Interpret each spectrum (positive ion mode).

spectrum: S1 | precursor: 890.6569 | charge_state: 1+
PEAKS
252.2718 [0.093] | 264.2703 [1.000] (C18H34N+) | 265.2743 [0.229] | 266.2761 [0.023] | 282.2799 [0.133] (C18H36NO+) | 283.2812 [0.034] | 518.5334 [0.046] | 530.5303 [0.133] (C36H68NO+) | 531.5328 [0.083] | 532.5430 [0.032]
548.5430 [0.676] (C36H70NO2+) | 549.5458 [0.291] | 550.5505 [0.056] | 872.6498 [0.145] (C48H90NO12+ (loss of H2O)) | 873.6512 [0.093] | 874.6804 [0.021]
$$$$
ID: Likely formula C48H91NO13 ([M+H]+, ion C48H92NO13+). Confidence 0.99. Retention time: 10.7 min.

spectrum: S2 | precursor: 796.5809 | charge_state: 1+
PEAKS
146.9820 [0.236] | 184.0739 [1.000] | 185.0782 [0.048] | 353.3073 [0.074] | 591.5311 [0.036] | 592.5394 [0.034] | 611.4723 [0.038] | 613.4849 [0.145] (C39H65O5+) | 614.5007 [0.075] | 615.5327 [0.057] (C40H71O4+)
655.4901 [0.035] | 734.5125 [0.036] | 735.4517 [0.033] | 735.5275 [0.028] | 737.5037 [0.160] | 738.4949 [0.058] | 739.5249 [0.082] (C42H76O8P+ (loss of C3H7N)) | 740.5425 [0.045] | 753.4756 [0.031] | 793.5970 [0.033]
794.5860 [0.037] | 796.5878 [0.179]
$$$$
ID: Ion formula probably C45H83NO8P+. Retention time: 9.8 min.

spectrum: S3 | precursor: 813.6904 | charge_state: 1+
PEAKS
184.0741 [1.000] | 185.0781 [0.052] | 208.0002 [0.130] (C5H7NO6P+) | 605.5554 [0.023] | 627.5269 [0.021] | 627.5863 [0.026] | 810.6070 [0.026] | 813.6809 [0.024] (C47H94N2O6P+ precursor)
$$$$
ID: Level 3: SM 42:2;O2 | C47H93N2O6P | [M+H]+. Retention time: 10.2 min.

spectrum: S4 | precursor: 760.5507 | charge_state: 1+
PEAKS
81.0709 [0.029] | 95.0861 [0.027] | 111.1172 [0.026] | 114.0915 [0.124] (C6H12NO+) | 120.9643 [0.021] | 164.0101 [0.059] (C4H7NO4P+) | 184.0730 [0.733] | 185.0739 [0.048] | 212.0689 [0.024] | 237.2237 [0.029]
239.2381 [0.031] | 549.4877 [1.000] (C35H65O4+) | 550.4922 [0.457] | 551.4947 [0.092] | 617.5145 [0.035] | 618.5162 [0.024] | 619.4705 [0.041] (C34H68O7P+) | 620.4692 [0.025] | 621.4861 [0.037] | 623.5043 [0.079]
758.4698 [0.195]
$$$$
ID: Likely formula C41H78NO9P ([M+H]+, ion C41H79NO9P+). Likely class: Glycerophospholipids. Confidence 0.94. Retention time: 13.1 min.
Structure candidates for C41H78NO9P [M+H]+, most likely first: CCCCCCC=CCCCCCCCC(=O)OC(COC(=O)CCCCCCCCCCCCCCC)COP(=O)(O)OCCNC(=O)CCC (in silico) 0.18 | none of these 0.82

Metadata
Source given for the study: food metagenome
MS platform: maXis
Sample: method: C18 RP-UHPLC, Bruker maXis Impact Q-TOF, positive mode LC-MS/MS; extract: ethanol; material: food and beverage
Study: Global Foodomics dataset 3500
Tags: food
